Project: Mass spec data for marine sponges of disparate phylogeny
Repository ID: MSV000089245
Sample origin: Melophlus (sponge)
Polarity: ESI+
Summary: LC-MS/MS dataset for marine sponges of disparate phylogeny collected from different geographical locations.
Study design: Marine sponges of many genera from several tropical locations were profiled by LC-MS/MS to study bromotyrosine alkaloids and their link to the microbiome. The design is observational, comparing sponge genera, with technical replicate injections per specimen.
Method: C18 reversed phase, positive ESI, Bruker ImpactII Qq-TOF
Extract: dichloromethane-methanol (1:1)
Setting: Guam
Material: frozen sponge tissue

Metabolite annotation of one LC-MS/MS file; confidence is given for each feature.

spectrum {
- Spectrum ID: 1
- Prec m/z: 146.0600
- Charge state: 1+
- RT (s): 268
91.0544 / 63.4% C7H7+
92.0592 / 3.9%
117.0576 / 25.6% C8H7N+•
118.0651 / 100.0% C8H8N+
119.0684 / 8.0%
146.0603 / 45.8% precursor
}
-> Composition C9H8NO+; not identified further.

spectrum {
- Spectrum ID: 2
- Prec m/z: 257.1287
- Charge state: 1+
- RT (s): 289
86.0963 / 5.5% C5H12N+
130.0650 / 6.9% C9H8N+
155.0731 / 8.3%
157.0756 / 7.2% C10H9N2+
183.0912 / 71.0% C12H11N2+
184.0964 / 5.8%
211.1227 / 100.0% C14H15N2+
212.1258 / 13.8%
213.1375 / 8.5% C14H17N2+
228.1492 / 5.7%
229.1328 / 6.2% C14H17N2O+
239.1176 / 44.7% C15H15N2O+
240.1208 / 8.0%
257.1285 / 71.1% precursor
}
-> Composition C15H17N2O2+; not identified further.

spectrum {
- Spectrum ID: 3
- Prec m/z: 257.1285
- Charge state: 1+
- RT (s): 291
84.0810 / 2.4%
86.0967 / 3.0%
108.0806 / 2.4%
130.0654 / 9.2% C9H8N+
155.0728 / 5.7%
157.0763 / 5.3% C10H9N2+
169.0771 / 2.7%
183.0915 / 65.3% C12H11N2+
184.0946 / 10.9%
211.1229 / 100.0% C14H15N2+
212.1263 / 17.2%
213.1392 / 4.0%
228.1487 / 4.9%
229.1335 / 5.0% C14H17N2O+
239.1176 / 33.6% C15H15N2O+
240.1217 / 4.9%
257.1284 / 59.7% precursor
}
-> Composition C15H17N2O2+; not identified further.

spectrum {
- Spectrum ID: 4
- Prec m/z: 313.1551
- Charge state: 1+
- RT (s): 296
70.0651 / 6.8% C4H8N+
86.0970 / 14.9% C5H12N+
103.0542 / 8.1% C8H7+
120.0808 / 100.0% C8H10N+
121.0840 / 11.7%
125.0711 / 4.9% C6H9N2O+
144.0810 / 13.8% C10H10N+
166.0862 / 6.4% C9H12NO2+
313.1551 / 14.1% precursor
}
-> Phe-Phe, NC(Cc1ccccc1)C(=O)NC(Cc1ccccc1)C(=O)O or a close isomer (C18H20N2O3, [M+H]+).
Possible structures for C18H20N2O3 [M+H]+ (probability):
- 0.93 Phe-Phe, NC(Cc1ccccc1)C(=O)NC(Cc1ccccc1)C(=O)O
- 0.07 other

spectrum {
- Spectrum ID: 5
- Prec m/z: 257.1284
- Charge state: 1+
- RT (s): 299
108.0803 / 2.5%
130.0650 / 1.2%
154.0647 / 3.3%
155.0725 / 5.7%
156.0792 / 1.8%
166.0643 / 1.3%
183.0913 / 65.1% C12H11N2+
184.0946 / 8.8%
194.0958 / 1.5%
209.1071 / 1.6%
211.1226 / 100.0% C14H15N2+
212.1258 / 15.4%
213.1368 / 2.5%
229.1333 / 5.0% C14H17N2O+
239.1175 / 37.8% C15H15N2O+
240.1205 / 6.3%
257.1279 / 58.2% precursor
}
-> Composition C15H17N2O2+; not identified further.

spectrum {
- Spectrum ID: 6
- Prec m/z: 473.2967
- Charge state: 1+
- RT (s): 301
70.0654 / 27.2% C4H8N+
72.0811 / 28.7% C4H10N+
84.0447 / 8.6% C4H6NO+
84.0810 / 7.3% C5H10N+
86.0966 / 100.0% C5H12N+
102.0553 / 8.4% C4H8NO2+
116.0705 / 10.3% C5H10NO2+
120.0806 / 7.8% C8H10N+
129.1018 / 8.0% C6H13N2O+
144.0657 / 12.0% C6H10NO3+
162.0760 / 22.9% C6H12NO4+
171.1485 / 8.7% C9H19N2O+
183.1490 / 6.7% C10H19N2O+
185.1644 / 16.2% C10H21N2O+
197.1283 / 8.4% C10H17N2O2+
199.1447 / 7.3%
201.1229 / 13.6% C9H17N2O3+
213.1585 / 16.3% C11H21N2O2+
215.1390 / 7.2% C10H19N2O3+
229.1542 / 12.8% C11H21N2O3+
243.1327 / 9.2% C11H19N2O4+
258.1450 / 9.2% C11H20N3O4+
261.1442 / 34.0% C11H21N2O5+
275.1603 / 19.4% C12H23N2O5+
312.2278 / 9.2% C16H30N3O3+
371.2288 / 8.8% C17H31N4O5+
471.2806 / 13.2%
473.2957 / 29.9% precursor
}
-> C22H41N4O7+; most likely C22H40N4O7 as [M+H]+. No structure assigned.

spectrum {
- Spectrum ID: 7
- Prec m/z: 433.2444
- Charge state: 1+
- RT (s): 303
70.0657 / 18.4% C4H8N+
72.0813 / 20.6% C4H10N+
84.0811 / 8.0% C5H10N+
86.0965 / 26.0% C5H12N+
102.0554 / 5.4% C4H8NO2+
116.0709 / 62.5% C5H10NO2+
120.0808 / 100.0% C8H10N+
121.0839 / 8.8%
129.1030 / 5.1%
143.1181 / 34.5% C7H15N2O+
171.1129 / 23.0% C8H15N2O2+
173.1278 / 4.3% C8H17N2O2+
201.1236 / 4.8% C9H17N2O3+
263.1391 / 70.3% C14H19N2O3+
264.1428 / 9.4%
273.1601 / 7.1% C16H21N2O2+
318.1810 / 36.4% C17H24N3O3+
319.1830 / 7.2%
431.2330 / 5.0%
433.2439 / 14.1% precursor
}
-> C22H33N4O5+; most likely C22H32N4O5 as [M+H]+. No structure assigned.
Possible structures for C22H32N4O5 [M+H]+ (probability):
- 0.14 CC(N)C(=O)NC(C(=O)NC(Cc1ccccc1)C(=O)N1CCCC1C(=O)O)C(C)C (in silico)
- 0.86 other

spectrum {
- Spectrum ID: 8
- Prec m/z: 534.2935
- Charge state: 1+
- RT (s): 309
70.0657 / 20.6% C4H8N+
72.0811 / 10.6% C4H10N+
86.0965 / 21.1% C5H12N+
116.0708 / 9.3% C5H10NO2+
120.0811 / 30.1% C8H10N+
129.1027 / 6.0% C6H13N2O+
136.0757 / 5.8% C8H10NO+
143.1178 / 16.4% C7H15N2O+
144.0659 / 6.9% C6H10NO3+
162.0757 / 5.6% C6H12NO4+
171.1128 / 14.3% C8H15N2O2+
201.1241 / 5.7%
204.0867 / 5.6%
217.1181 / 100.0% C9H17N2O4+
218.1211 / 10.7%
245.1278 / 6.5% C14H17N2O2+
364.1866 / 18.9% C18H26N3O5+
532.2944 / 13.0%
534.2930 / 46.0% precursor
}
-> C26H40N5O7+; most likely C26H39N5O7 as [M+H]+. No structure assigned. Class: Polypeptides.

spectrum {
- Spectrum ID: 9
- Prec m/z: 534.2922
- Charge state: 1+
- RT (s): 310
70.0655 / 27.7% C4H8N+
72.0809 / 7.8% C4H10N+
86.0966 / 15.4% C5H12N+
102.0551 / 3.6%
116.0704 / 7.9% C5H10NO2+
120.0807 / 41.9% C8H10N+
129.1014 / 6.8% C6H13N2O+
143.1180 / 17.5% C7H15N2O+
171.1130 / 8.7% C8H15N2O2+
201.1236 / 4.5% C9H17N2O3+
204.0856 / 5.5% C8H14NO5+
215.1383 / 3.8%
217.1181 / 100.0% C9H17N2O4+
218.1219 / 9.9%
318.1811 / 6.5% C17H24N3O3+
364.1869 / 25.1% C18H26N3O5+
365.1904 / 4.8%
532.2968 / 4.7%
534.2925 / 20.2% precursor
}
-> C26H40N5O7+; most likely C26H39N5O7 as [M+H]+. No structure assigned.

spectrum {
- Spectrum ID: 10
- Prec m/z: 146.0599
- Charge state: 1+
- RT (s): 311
91.0544 / 58.2% C7H7+
92.0581 / 5.5%
117.0573 / 29.3% C8H7N+•
118.0648 / 100.0% C8H8N+
119.0680 / 8.5%
146.0597 / 54.1% precursor
}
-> Composition C9H8NO+; not identified further.

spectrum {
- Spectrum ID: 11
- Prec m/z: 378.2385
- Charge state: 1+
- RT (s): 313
70.0656 / 7.3% C4H8N+
72.0811 / 21.4% C4H10N+
84.0817 / 4.5%
86.0967 / 59.5% C5H12N+
87.0999 / 4.6%
116.0706 / 6.2% C5H10NO2+
120.0806 / 18.4% C8H10N+
129.1016 / 3.4%
166.0868 / 9.8% C9H12NO2+
185.1646 / 74.2% C10H21N2O+
186.1678 / 9.0%
213.1596 / 100.0% C11H21N2O2+
214.1626 / 14.7%
265.1554 / 11.9% C17H19N3+•
376.2211 / 3.2%
378.2375 / 10.3% precursor
}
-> C20H32N3O4+; most likely C20H31N3O4 as [M+H]+. No structure assigned.
Possible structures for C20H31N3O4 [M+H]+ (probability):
- 0.44 Ile-Val-Phe, CCC(C)C(N)C(=O)NC(C(=O)NC(Cc1ccccc1)C(=O)O)C(C)C
- 0.04 Leu-Val-Phe, CC(C)CC(N)C(=O)NC(C(=O)NC(Cc1ccccc1)C(=O)O)C(C)C
- 0.03 Val-Ile-Phe, CCC(C)C(NC(=O)C(N)C(C)C)C(=O)NC(Cc1ccccc1)C(=O)O
- 0.49 other

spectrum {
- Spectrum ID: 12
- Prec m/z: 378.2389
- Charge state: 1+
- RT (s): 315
70.0661 / 10.0%
72.0811 / 23.7% C4H10N+
84.0812 / 6.8% C5H10N+
86.0967 / 89.1% C5H12N+
116.0708 / 9.0% C5H10NO2+
120.0810 / 25.8% C8H10N+
129.1022 / 5.5% C6H13N2O+
166.0862 / 15.2% C9H12NO2+
185.1647 / 64.6% C10H21N2O+
186.1682 / 7.4%
213.1595 / 100.0% C11H21N2O2+
214.1631 / 11.3%
233.1649 / 4.9% C14H21N2O+
265.1540 / 15.9% C14H21N2O3+
378.2371 / 9.1% precursor
}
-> C20H32N3O4+; most likely C20H31N3O4 as [M+H]+. No structure assigned.
Possible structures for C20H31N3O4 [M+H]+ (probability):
- 0.44 Ile-Val-Phe, CCC(C)C(N)C(=O)NC(C(=O)NC(Cc1ccccc1)C(=O)O)C(C)C
- 0.04 Leu-Val-Phe, CC(C)CC(N)C(=O)NC(C(=O)NC(Cc1ccccc1)C(=O)O)C(C)C
- 0.03 Val-Ile-Phe, CCC(C)C(NC(=O)C(N)C(C)C)C(=O)NC(Cc1ccccc1)C(=O)O
- 0.49 other

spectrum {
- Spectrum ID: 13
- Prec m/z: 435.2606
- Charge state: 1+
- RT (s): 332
70.0657 / 3.9%
72.0811 / 49.3% C4H10N+
73.0843 / 2.1%
75.0557 / 3.7%
86.0966 / 26.2% C5H12N+
116.0703 / 5.0% C5H10NO2+
120.0809 / 18.8% C8H10N+
129.1019 / 2.5%
143.1176 / 86.4% C7H15N2O+
144.1212 / 5.9%
166.0860 / 17.4% C9H12NO2+
171.1126 / 50.3% C8H15N2O2+
172.1153 / 5.7%
225.1597 / 10.6% C12H21N2O2+
226.1624 / 2.4%
229.1545 / 3.4%
237.1233 / 2.3%
242.1863 / 2.8%
263.1385 / 3.5%
265.1542 / 100.0% C14H21N2O3+
266.1577 / 16.0%
270.1810 / 96.0% C13H24N3O3+
271.1840 / 14.6%
417.2488 / 2.4%
433.2451 / 1.9%
435.2598 / 14.2% precursor
}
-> C22H35N4O5+; most likely C22H34N4O5 as [M+H]+. No structure assigned.

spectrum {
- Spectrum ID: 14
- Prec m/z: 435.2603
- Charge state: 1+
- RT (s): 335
70.0655 / 6.5% C4H8N+
72.0813 / 50.0% C4H10N+
75.0558 / 4.5% C2H7N2O+
86.0970 / 31.7% C5H12N+
116.0701 / 6.1% C5H10NO2+
120.0813 / 24.1% C8H10N+
143.1180 / 77.1% C7H15N2O+
144.1214 / 5.3%
166.0864 / 15.4% C9H12NO2+
171.1124 / 56.2% C8H15N2O2+
225.1595 / 10.5% C12H21N2O2+
229.1552 / 4.5% C11H21N2O3+
263.1389 / 9.1% C14H19N2O3+
265.1546 / 100.0% C14H21N2O3+
266.1581 / 16.0%
270.1815 / 88.0% C13H24N3O3+
271.1840 / 13.2%
318.1818 / 4.3%
435.2609 / 16.8% precursor
}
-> C22H35N4O5+; most likely C22H34N4O5 as [M+H]+. No structure assigned.

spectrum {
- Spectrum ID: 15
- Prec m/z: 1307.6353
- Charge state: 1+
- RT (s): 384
126.0550 / 8.6% C6H8NO2+
138.0549 / 5.6% C7H8NO2+
144.0658 / 1.7% C6H10NO3+
168.0655 / 9.8% C8H10NO3+
186.0762 / 13.1% C8H12NO4+
204.0866 / 100.0% C8H14NO5+
205.0898 / 8.8%
206.0924 / 1.3%
241.0712 / 1.4% C11H13O6+
300.1081 / 4.2% C13H18NO7+
336.1295 / 15.7% C13H22NO9+
337.1325 / 2.1%
366.1403 / 2.5% C14H24NO10+
421.3112 / 1.3%
432.1510 / 1.8%
439.3226 / 2.9%
440.3259 / 1.1%
468.1734 / 1.3% C36H22N+
498.1826 / 28.5%
499.1861 / 5.9%
500.1879 / 1.7%
528.1936 / 3.3%
594.2047 / 3.8%
630.2254 / 3.9%
631.2280 / 1.2%
660.2375 / 1.1%
833.3071 / 1.3%
1307.6417 / 1.5% precursor
}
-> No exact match. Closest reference: Sarasinoside E, CC(=O)NC1C(OC2COC(OC3CCC4(C)C5CC(O)C6(C)C(=C5CCC4(O)C3(C)C)CCC6C(C)CC(=O)C=C(C)C)C(OC3OC(COC4OCC(O)C(O)C4OC4OC(CO)C(O)C(O)C4O)C(O)C(O)C3NC(C)=O)C2O)OC(CO)C(O)C1O ([M+H]+ 1291.6430), shifted by +15.9949 (+O). 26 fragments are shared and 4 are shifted. Formula C61H98N2O28, [M+H]+. Reads as an extra oxygen (hydroxylated or oxidized form).

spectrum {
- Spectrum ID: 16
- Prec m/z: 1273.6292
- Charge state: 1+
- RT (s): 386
84.0450 / 1.1%
126.0547 / 9.0% C6H8NO2+
138.0547 / 6.7% C7H8NO2+
144.0657 / 2.0%
168.0655 / 11.2% C8H10NO3+
169.0689 / 1.1%
186.0759 / 15.4% C8H12NO4+
187.0791 / 1.2%
204.0864 / 100.0% C8H14NO5+
205.0898 / 8.7%
206.0912 / 1.2%
241.0716 / 1.1%
300.1077 / 3.9%
336.1288 / 16.9% C13H22NO9+
337.1318 / 2.7%
366.1409 / 1.2%
432.1506 / 1.5%
468.1725 / 3.0%
498.1819 / 33.1%
499.1859 / 6.9%
500.1881 / 1.2%
594.2028 / 5.6%
595.2051 / 1.4%
630.2244 / 10.2%
631.2271 / 2.3%
1070.5522 / 2.0%
1071.5559 / 1.1%
1273.6334 / 1.8% precursor
}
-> Composition C61H97N2O26+; not identified further.

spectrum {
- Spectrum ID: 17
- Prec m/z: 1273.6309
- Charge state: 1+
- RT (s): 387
97.0286 / 1.1%
126.0549 / 8.9% C6H8NO2+
133.0491 / 1.3%
138.0549 / 7.1% C7H8NO2+
144.0658 / 1.8%
168.0655 / 10.1% C8H10NO3+
186.0762 / 14.6% C8H12NO4+
187.0794 / 1.6%
204.0865 / 100.0% C8H14NO5+
205.0898 / 8.5%
206.0925 / 1.2%
241.0703 / 1.4%
300.1082 / 3.8%
336.1293 / 16.3% C13H22NO9+
337.1317 / 2.7%
366.1407 / 1.4%
432.1523 / 1.6%
468.1718 / 2.8%
498.1822 / 31.0%
499.1858 / 6.2%
500.1867 / 1.4%
594.2029 / 5.0%
595.2066 / 1.5%
630.2249 / 9.1%
631.2288 / 2.1%
1070.5543 / 1.9%
1071.5614 / 1.1%
1273.6310 / 1.6% precursor
}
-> Composition C61H97N2O26+; not identified further. Class: Organooxygen compounds.

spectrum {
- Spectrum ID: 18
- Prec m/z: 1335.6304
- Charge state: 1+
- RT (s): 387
126.0548 / 9.0% C6H8NO2+
138.0548 / 6.5% C7H8NO2+
144.0653 / 1.6%
168.0653 / 10.9% C8H10NO3+
186.0761 / 12.3% C8H12NO4+
187.0789 / 1.0%
204.0864 / 100.0% C8H14NO5+
205.0898 / 8.6%
206.0908 / 1.2%
241.0703 / 1.5%
259.0808 / 1.5%
300.1079 / 3.8%
336.1294 / 6.4% C13H22NO9+
366.1399 / 10.0% C14H24NO10+
367.1429 / 1.3%
462.1615 / 2.1%
498.1823 / 8.4%
499.1870 / 1.9%
528.1931 / 17.9%
529.1960 / 4.1%
624.2139 / 5.2%
625.2173 / 1.6%
660.2350 / 4.4%
661.2384 / 1.4%
863.3138 / 1.9%
1335.6345 / 1.4% precursor
}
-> Composition C62H99N2O29+; not identified further.

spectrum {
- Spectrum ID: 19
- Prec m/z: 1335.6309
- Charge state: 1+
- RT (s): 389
126.0550 / 8.9% C6H8NO2+
138.0549 / 6.0% C7H8NO2+
144.0657 / 1.6%
168.0652 / 10.6% C8H10NO3+
186.0758 / 13.6% C8H12NO4+
204.0862 / 100.0% C8H14NO5+
205.0893 / 8.1%
206.0907 / 1.1%
241.0706 / 1.6%
259.0807 / 1.2%
300.1071 / 4.6% C13H18NO7+
336.1285 / 7.4% C13H22NO9+
337.1316 / 1.2%
366.1393 / 9.7% C14H24NO10+
367.1420 / 1.6%
462.1608 / 1.9%
498.1819 / 10.0%
499.1859 / 1.7%
528.1925 / 16.6%
529.1960 / 3.1%
594.2037 / 1.3%
624.2141 / 5.2%
625.2172 / 1.4%
660.2337 / 3.8%
863.3152 / 1.3%
1335.6343 / 1.1% precursor
}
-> Composition C62H99N2O29+; not identified further. Class: Steroids and steroid derivatives.

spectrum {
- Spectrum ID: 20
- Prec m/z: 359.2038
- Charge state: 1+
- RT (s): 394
177.0882 / 100.0% C7H9N6+
178.0898 / 7.4%
207.0984 / 78.3%
208.1013 / 6.5%
253.1413 / 3.6%
283.1513 / 30.1% C11H19N6O3+
284.1533 / 3.1%
}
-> Composition C14H27N6O5+; not identified further.
Possible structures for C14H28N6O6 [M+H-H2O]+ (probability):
- 0.30 COCN(CO)c1nc(N(COC)COC)nc(N(COC)COC)n1
- 0.70 other

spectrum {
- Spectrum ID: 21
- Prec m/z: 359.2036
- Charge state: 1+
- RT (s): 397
177.0880 / 100.0% C7H9N6+
178.0909 / 8.4%
207.0985 / 67.1%
208.1008 / 6.3%
253.1406 / 3.2%
283.1509 / 26.1% C11H19N6O3+
284.1541 / 3.6%
}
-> Composition C14H27N6O5+; not identified further.
Possible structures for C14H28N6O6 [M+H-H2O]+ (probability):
- 0.30 COCN(CO)c1nc(N(COC)COC)nc(N(COC)COC)n1
- 0.70 other

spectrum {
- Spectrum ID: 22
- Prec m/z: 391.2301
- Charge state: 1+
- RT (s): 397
177.0879 / 100.0% C7H9N6+
178.0902 / 7.7%
207.0985 / 40.6% C8H11N6O+
208.1008 / 3.7%
253.1404 / 2.8%
283.1509 / 69.6% C13H21N3O4+•
284.1536 / 8.9%
329.1932 / 1.2% C13H25N6O4+
359.2036 / 11.5% C14H27N6O5+
360.2067 / 1.9%
}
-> Putatively Hexa(methoxymethyl)melamine (C15H30N6O6, [M+H]+): COCN(COC)c1nc(N(COC)COC)nc(N(COC)COC)n1
